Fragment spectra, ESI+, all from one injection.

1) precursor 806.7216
10-100%:
88.114 / 495.441 [C31H59O4+] / 575.501 [C37H67O4+] / 806.710
0-10%:
184.073 [C9H12O4+•] / 343.266 / 422.318 / 491.399 / 493.425 [C31H57O4+] / 507.404 / 519.440 [C33H59O4+] / 521.455 [C33H61O4+] / 533.424 / 547.471 [C35H63O4+] / 549.487 [C35H65O4+] / 561.446 / 563.456 / 577.514 / 589.487 / 603.539 / 623.495 / 702.603 / 746.538 / 789.663 / 804.103
The ion is C50H96NO6+. RT 9.2 min.

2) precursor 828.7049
10-100%:
507.438 [C32H59O4+] / 810.765 / 828.705 [precursor]
0-10%:
184.073 / 264.267 / 269.227 [C20H29+] / 287.237 [C20H31O+] / 325.274 [C20H37O3+] / 509.456 [C32H61O4+] / 519.442 [C33H59O4+] / 529.424 [C34H57O4+] / 530.528 [C36H68NO+] / 531.441 [C34H59O4+] / 533.458 [C34H61O4+] / 543.442 [C35H59O4+] / 561.484 / 569.454 [C37H61O4+] / 571.469 [C37H63O4+] / 573.489 [C37H65O4+] / 583.473 [C38H63O4+] / 585.481 / 587.504 [C38H67O4+] / 589.507 / 599.502 [C39H67O4+] / 601.515 [C39H69O4+] / 611.504 [C40H67O4+] / 811.683 [C52H91O6+ (loss of NH3)] / 821.657
[M+NH4]+ of TG 49:5, C52H90O6 (rule-based lipid annotation). Only the total of carbons and double bonds is known. RT 9.6 min.

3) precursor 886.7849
10-100%:
88.114 / 575.500 [C37H67O4+] / 869.720
0-10%:
573.484 / 587.465 / 589.481 / 599.500 [C39H67O4+] / 601.516 [C39H69O4+] / 603.533 / 613.478 / 615.499
The ion is C56H104NO6+. RT 9.7 min.

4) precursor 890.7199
10-100%:
339.288 [C21H39O3+] / 543.441 [C35H59O4+] / 545.454 [C35H61O4+] / 549.481 / 569.454 [C37H61O4+] / 571.469 [C37H63O4+] / 573.488 [C37H65O4+] / 575.500 [C37H67O4+] / 577.514 / 578.514 [C36H68NO4+] / 579.526 / 589.478 / 591.495 [C37H67O5+] / 599.494 / 601.515 / 603.532 [C39H71O4+] / 617.510 / 623.500 [C41H67O4+] / 647.504 [C43H67O4+] / 649.518 [C43H69O4+] / 855.734 / 873.742
0-10%:
203.177 / 313.271 / 337.272 [C21H37O3+] / 593.460 [C39H61O4+] / 593.505 / 821.658
Level 3: TG 54:9 | C57H92O6 | [M+NH4]+. RT 9.7 min.

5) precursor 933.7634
10-100%:
848.676 [C54H90NO6+ (loss of C5H11N)] / 933.766 [precursor]
0-10%:
59.063 / 88.112 [C5H14N+] / 184.066 / 519.447 / 599.493 [C41H63N2O+] / 602.527 / 603.531 / 821.639 [C51H85N2O6+] / 846.649 / 846.683 [C54H90N2O5+•] / 856.744 / 873.572 / 873.615 / 873.686 [C56H91NO6+•] / 874.592 / 874.605 / 897.643 / 916.610 / 916.700 / 916.782
The ion is C59H101N2O6+. Another ion of the same compound would help confirm this. RT 9.7 min.

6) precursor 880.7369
10-100%:
559.469 [C36H63O4+] / 798.659 [C50H88NO6+ (loss of C6H10)] / 880.727
0-10%:
184.073 [C9H12O4+•] / 197.080 [C10H13O4+] / 269.223 / 287.234 / 299.255 / 337.274 [C21H37O3+] / 535.461 / 561.485 [C36H65O4+] / 575.501 [C37H67O4+] / 583.469 [C38H63O4+] / 585.486 [C38H65O4+] / 593.514 [C37H69O5+] / 597.478 / 599.496 / 607.539 / 609.483 / 621.486 [C41H65O4+] / 623.498 / 797.659 / 845.688 / 845.795 / 863.707 / 873.680
Level 4: C56H98NO6+. RT 9.8 min.

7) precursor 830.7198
10-100%:
533.453 [C34H61O4+] / 601.516 [C39H69O4+] / 830.718 [precursor]
0-10%:
184.072 / 337.269 / 509.454 [C32H61O4+] / 517.422 / 519.442 [C33H59O4+] / 531.440 [C34H59O4+] / 535.466 / 543.440 [C35H59O4+] / 545.455 [C35H61O4+] / 547.467 / 549.477 [C34H63NO4+•] / 557.450 / 559.470 [C36H63O4+] / 561.485 [C36H65O4+] / 571.468 / 573.485 [C37H65O4+] / 575.504 [C37H67O4+] / 585.484 [C38H65O4+] / 587.500 [C38H67O4+] / 589.515 / 599.500 [C39H67O4+] / 613.512 / 795.691 / 812.778 / 813.687
The ion is C52H96NO6+. RT 9.8 min.

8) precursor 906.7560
10-100%:
561.485 [C36H65O4+] / 585.484 [C38H65O4+] / 906.752 [precursor]
0-10%:
184.074 / 203.180 [C15H23+] / 269.226 [C20H29+] / 287.239 / 293.223 / 299.258 [C18H35O3+] / 311.239 / 337.275 [C21H37O3+] / 559.467 / 587.499 / 601.525 / 605.557 / 607.457 / 609.481 / 611.492 / 621.486 / 623.510 / 633.521 [C43H69O3+] / 647.500 [C43H67O4+] / 649.520 [C43H69O4+] / 823.649 / 824.680 [C52H90NO6+ (loss of C6H10)] / 871.717 / 888.813 / 889.725 [C58H97O6+ (loss of NH3)]
triacylglycerol; TG 55:8; C58H96O6; [M+NH4]+. RT 9.9 min.

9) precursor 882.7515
10-100%:
561.486 [C36H65O4+] / 865.713 / 882.746 [precursor]
0-10%:
197.080 [C10H13O4+] / 198.084 / 203.179 [C15H23+] / 269.225 [C20H29+] / 287.238 [C20H31O+] / 299.258 [C18H35O3+] / 337.272 [C21H37O3+] / 549.484 / 559.470 [C36H63O4+] / 563.503 [C36H67O4+] / 573.484 / 583.470 [C38H63O4+] / 584.579 / 585.486 [C38H65O4+] / 587.500 [C38H67O4+] / 589.516 [C38H69O4+] / 595.470 [C39H63O4+] / 597.487 [C39H65O4+] / 599.499 / 601.519 [C39H69O4+] / 611.504 [C40H67O4+] / 623.500 [C41H67O4+] / 625.516 [C41H69O4+] / 847.702 / 864.810
Level 4: C56H100NO6+. RT 9.9 min.

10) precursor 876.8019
10-100%:
74.098 / 574.485 / 575.495 / 576.500 [C36H66NO4+] / 577.506 [C36H67NO4+•] / 578.512 [C36H68NO4+] / 579.513 / 601.508 / 602.511 / 603.517 / 604.525 / 605.527 / 859.749
0-10%:
600.503 / 789.607 / 841.747
Precursor ion composition C55H106NO6+; no structure assigned. RT 10.1 min.

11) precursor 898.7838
10-100%:
263.236 [C18H31O+] / 599.498 / 601.513 / 603.524 [C38H69NO4+•] / 863.744 [C57H99O5+ (loss of H2O + NH3)] / 881.751 / 898.778 [precursor]
0-10%:
135.117 / 245.226 / 261.221 [C18H29O+] / 265.252 [C18H33O+] / 317.248 / 319.263 / 337.273 [C21H37O3+] / 339.288 [C21H39O3+] / 525.464 / 543.473 / 575.501 [C37H67O4+] / 602.545 / 602.934 / 603.116 / 615.515 / 617.513 / 625.515 [C41H69O4+] / 627.530 / 769.636 / 783.659 / 895.905
Precursor ion composition C57H104NO6+; no structure assigned. RT 10.2 min.

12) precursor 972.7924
10-100%:
116.144 / 847.539 / 972.807 [precursor]
0-10%:
88.115 / 102.128 / 102.136 / 117.145 / 168.125 / 577.517 / 605.538 / 623.270 / 627.525 / 627.545 / 651.534 [C43H71O4+] / 651.563 / 671.496 / 699.525 / 822.698 / 822.751 / 824.762 / 827.709 / 877.581 / 907.624 / 919.657 / 955.694 / 955.746 / 955.814 / 955.845
The ion is C63H106NO6+. Likely class: Glycerolipids. RT 10.3 min.

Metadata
Organism or sample type: Homo sapiens
Run details: clinical group: Sudden Infant Death Syndrome; material: postmortem serum; method: positive mode
Study: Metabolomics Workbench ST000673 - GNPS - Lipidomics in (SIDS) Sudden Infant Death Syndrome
